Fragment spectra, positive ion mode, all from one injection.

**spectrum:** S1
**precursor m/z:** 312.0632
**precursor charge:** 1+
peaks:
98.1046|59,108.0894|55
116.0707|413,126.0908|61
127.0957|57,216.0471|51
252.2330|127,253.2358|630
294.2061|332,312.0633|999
No confident match or formula. It comes off at 6.9 min.

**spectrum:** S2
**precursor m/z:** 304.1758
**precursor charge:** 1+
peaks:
83.0493|999 <C5H7O+>,87.0442|52 <C4H7O2+>
101.0598|447 <C5H9O2+>,169.0860|264 <C9H13O3+>
183.1016|82 <C10H15O3+>,187.0966|150 <C9H15O4+>
287.1490|101 <C14H23O6+>,304.1763|42 <C14H26NO6+ (precursor)>
Ion formula C14H26NO6+; adduct and structure open. Confidence 1.00. It comes off at 7.3 min.

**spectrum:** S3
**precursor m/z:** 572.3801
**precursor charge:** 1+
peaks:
236.1497|161 <C10H22NO5+>,319.2279|314 <C20H31O3+>
337.2383|88 <C20H33O4+>,418.2801|771 <C21H40NO7+>
433.2953|121,451.3062|999 <C26H43O6+>
495.2959|895 <C27H43O8+>,536.3607|125 <C30H50NO7+>
554.3701|799 <C30H52NO8+>,572.3732|77 <C30H54NO9+ (precursor)>
Ion C30H54NO9+; neutral C30H53NO9, RDBE 5; structure open. It comes off at 7.3 min.

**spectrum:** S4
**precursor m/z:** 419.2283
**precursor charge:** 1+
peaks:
83.0494|999 <C5H7O+>,101.0599|849 <C5H9O2+>
119.0704|57 <C5H11O3+>,183.1017|106 <C10H15O3+>
201.1122|79 <C10H17O4+>
Ion C20H35O9+, likely [M+H]+ of C20H34O9; structure open. This ion alone may not settle the call. Confidence 0.92. It comes off at 7.4 min.

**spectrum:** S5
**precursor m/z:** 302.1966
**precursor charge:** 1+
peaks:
81.0701|211 <C6H9+>,88.0395|149 <C3H6NO2+>
90.0551|999 <C3H8NO2+>,93.0700|132 <C7H9+>
95.0856|238 <C7H11+>,149.1326|422 <C11H17+>
167.1431|167 <C11H19O+>,256.1909|727 <C14H26NO3+>
284.1858|192 <C15H26NO4+>,302.1964|220 <C15H28NO5+ (precursor)>
Ion C15H28NO5+, likely [M+H]+ of C15H27NO5; structure open. Confidence 0.97. It comes off at 6.9 min.

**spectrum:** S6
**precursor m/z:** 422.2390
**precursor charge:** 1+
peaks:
83.0494|999 <C5H7O+>,87.0442|103 <C4H7O2+>
101.0598|757 <C5H9O2+>,105.0548|49 <C4H9O3+>
169.0861|212 <C9H13O3+>,183.1017|115 <C10H15O3+>
187.0966|184 <C9H15O4+>,201.1122|68 <C10H17O4+>
205.1074|101 <C9H17O5+>,287.1491|57 <C14H23O6+>
Ion C19H36NO9+, likely [M+NH4]+ of C19H32O9; structure open. Confidence 0.98. It comes off at 6.9 min.

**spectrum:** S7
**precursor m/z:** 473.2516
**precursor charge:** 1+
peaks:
109.0650|51 <C7H9O+>,144.9547|38
165.1152|38,201.0734|571 <C7H14NaO5+>
221.1141|37 <C11H18NaO3+>,295.1668|115 <C18H24NaO2+>
297.1817|60 <C18H26NaO2+>,305.1124|37
313.1777|445 <C18H26NaO3+>,473.2520|999 <C25H38NaO7+ (precursor)>
Ion C25H38NaO7+, likely [M+Na]+ of C25H38O7; structure open. Confidence 0.95. It comes off at 6.9 min.

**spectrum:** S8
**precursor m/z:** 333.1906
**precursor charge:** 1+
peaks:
81.0702|86 <C6H9+>,83.0494|530 <C5H7O+>
95.0856|72 <C7H11+>,101.0599|475 <C5H9O2+>
109.1015|47 <C8H13+>,115.0754|999 <C6H11O2+>
133.0857|106 <C6H13O3+>,149.0599|59 <C9H9O2+>
150.0634|77,279.2325|105
Ion C16H29O7+, likely [M+H]+ of C16H28O7; structure open. Likely class: Fatty Acyls. Confidence 0.95. It comes off at 7.2 min.

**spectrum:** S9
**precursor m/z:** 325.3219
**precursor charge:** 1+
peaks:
83.0857|17 <C6H11+>,86.0966|213 <C5H12N+>
97.1014|15 <C7H13+>,112.0754|16 <C6H10NO+>
121.1009|12 <C9H13+>,126.0912|21 <C7H12NO+>
163.1481|15 <C12H19+>,181.1592|13 <C12H21O+>
266.2479|290 <C17H32NO+>,325.3216|999 <C20H41N2O+ (precursor)>
Ion formula C20H41N2O+; adduct and structure open. Confidence 1.00. It comes off at 7.1 min.

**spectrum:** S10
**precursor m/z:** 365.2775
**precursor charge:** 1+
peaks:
126.0527|386 <C4H9NNaO2+>,212.0741|24
240.2321|290 <C15H30NO+>,262.2143|365 <C15H29NNaO+>
307.2722|551 <C17H36N2NaO+>,365.2772|999 <C19H38N2NaO3+ (precursor)>
[M+Na]+ of C19H38N2O3: Lauramidopropyl betaine, CCCCCCCCCCCC(=O)NCCC[N+](C)(C)CC(=O)[O-], or an isomer much like it. Confidence 0.92. It comes off at 7.3 min.
Candidates for C19H38N2O3 [M+Na]+, with the chance of each: Lauramidopropyl betaine, CCCCCCCCCCCC(=O)NCCC[N+](C)(C)CC(=O)[O-], p=0.47; something else, p=0.53

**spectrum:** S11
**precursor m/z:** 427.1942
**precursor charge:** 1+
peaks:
209.0785|190 <C9H14NaO4+>,232.9283|86
241.1051|320 <C10H18NaO5+>,250.9398|75
309.1317|255 <C14H22NaO6+>,327.1412|189 <C14H24NaO7+>
330.1602|61,341.1577|120 <C15H26NaO7+>
358.1540|102,427.1945|999 <C19H32NaO9+ (precursor)>
Ion C19H32NaO9+, likely [M+Na]+ of C19H32O9; structure open. Confidence 0.94. It comes off at 6.9 min.

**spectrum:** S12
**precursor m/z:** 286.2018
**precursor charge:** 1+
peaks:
81.0701|520 <C6H9+>,90.0551|999 <C3H8NO2+>
95.0856|686 <C7H11+>,137.1327|475 <C10H17+>
155.1431|374 <C10H19O+>,161.1329|135 <C12H17+>
240.1958|310 <C14H26NO2+>,245.0787|658
268.1913|221 <C15H26NO3+>,286.2015|321 <C15H28NO4+ (precursor)>
Ion formula C15H28NO4+; adduct and structure open. Confidence 1.00. It comes off at 7.2 min.

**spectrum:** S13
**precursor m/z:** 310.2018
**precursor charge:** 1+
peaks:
81.0701|49 <C6H9+>,93.0700|133 <C7H9+>
107.0856|53 <C8H11+>,114.0550|74 <C5H8NO2+>
116.0707|999 <C5H10NO2+>,135.1168|86 <C10H15+>
177.1275|97 <C12H17O+>,264.1963|59 <C16H26NO2+>
292.1908|134 <C17H26NO3+>,310.2015|135 <C17H28NO4+ (precursor)>
Ion formula C17H28NO4+; adduct and structure open. Confidence 1.00. It comes off at 7.1 min.

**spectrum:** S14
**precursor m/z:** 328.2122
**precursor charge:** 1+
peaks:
81.0701|68 <C6H9+>,95.0856|53 <C7H11+>
114.0550|136 <C5H8NO2+>,116.0707|999 <C5H10NO2+>
149.1326|81 <C11H17+>,177.1275|68 <C12H17O+>
282.2065|262 <C16H28NO3+>,292.1908|72
310.2014|122 <C17H28NO4+>,328.2120|404 <C17H30NO5+ (precursor)>
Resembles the [M+H]+ spectrum of 3-hydroxyundecanoyl proline (CCCCCCCCC(O)CC(=O)N1CCCC1C(=O)O, m/z 300.2169); the precursor differs by +CO. Likely C17H29NO5, observed as [M+H]+. Treat the relationship as a lead only. It comes off at 7.2 min.

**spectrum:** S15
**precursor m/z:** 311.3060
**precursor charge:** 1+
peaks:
116.0706|61,126.0914|146 <C7H12NO+>
252.2325|999 <C16H30NO+>,311.3059|861 <C19H39N2O+ (precursor)>
Ion formula C19H39N2O+; adduct and structure open. Confidence 1.00. It comes off at 6.9 min.

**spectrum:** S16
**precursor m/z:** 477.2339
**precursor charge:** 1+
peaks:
83.0493|999 <C5H7O+>,87.0443|320 <C4H7O2+>
101.0598|468 <C5H9O2+>,155.0700|212 <C8H11O3+>
169.0860|276 <C9H13O3+>,173.0809|56 <C8H13O4+>
185.1313|43,185.8772|48
187.0967|86 <C9H15O4+>,205.1077|55 <C9H17O5+>
Ion formula C22H37O11+; adduct and structure open. Confidence 0.98. It comes off at 7.1 min.

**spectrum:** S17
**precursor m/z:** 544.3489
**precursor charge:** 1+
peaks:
137.0598|87 <C8H9O2+>,144.1019|100 <C7H14NO2+>
236.1494|999 <C10H22NO5+>,494.3120|185 <C27H44NO7+>
512.3220|806 <C27H46NO8+>,526.3362|94 <C28H48NO8+>
544.3486|781 <C28H50NO9+ (precursor)>
Formula C28H49NO9 ([M+H]+), rings plus double bonds: 5. No structure assigned. It comes off at 7.2 min.

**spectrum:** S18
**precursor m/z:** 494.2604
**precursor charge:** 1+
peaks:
83.0493|999 <C5H7O+>,87.0443|324 <C4H7O2+>
101.0598|498 <C5H9O2+>,105.0547|60 <C4H9O3+>
155.0704|307 <C8H11O3+>,169.0862|453 <C9H13O3+>
173.0808|135 <C8H13O4+>,187.0963|210 <C9H15O4+>
205.1077|93 <C9H17O5+>,273.1334|117 <C13H21O6+>
Ion C22H40NO11+, likely [M+NH4]+ of C22H36O11; structure open. Confidence 0.98. It comes off at 7.1 min.

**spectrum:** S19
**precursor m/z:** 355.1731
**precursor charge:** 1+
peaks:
141.0522|38 <C5H10NaO3+>,237.1099|430 <C11H18NaO4+>
241.1048|258 <C10H18NaO5+>,355.1731|999 <C16H28NaO7+ (precursor)>
Ion C16H28NaO7+, likely [M+Na]+ of C16H28O7; structure open. Confidence 0.98. It comes off at 7.2 min.

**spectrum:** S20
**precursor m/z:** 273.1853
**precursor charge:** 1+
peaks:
95.0854|130 <C7H11+>,109.0650|207 <C7H9O+>
157.1012|179 <C12H13+>,159.1169|157 <C12H15+>
175.1480|160 <C13H19+>,203.1065|173 <C13H15O2+>
213.1637|310 <C16H21+>,228.1960|236
231.1746|385 <C16H23O+>,273.1854|999 <C18H25O2+ (precursor)>
Ion formula C18H25O2+; adduct and structure open. Confidence 1.00. It comes off at 6.9 min.

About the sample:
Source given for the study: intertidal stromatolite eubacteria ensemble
Mass spectrometer: Q Exactive
Preparation in this study: Stromatolite extracts and Combiflash C18 fractions analysed by LC-MS/MS on a Q Exactive.
Setting: intertidal pool
Flag: 7
Material: stromatolite
Dataset: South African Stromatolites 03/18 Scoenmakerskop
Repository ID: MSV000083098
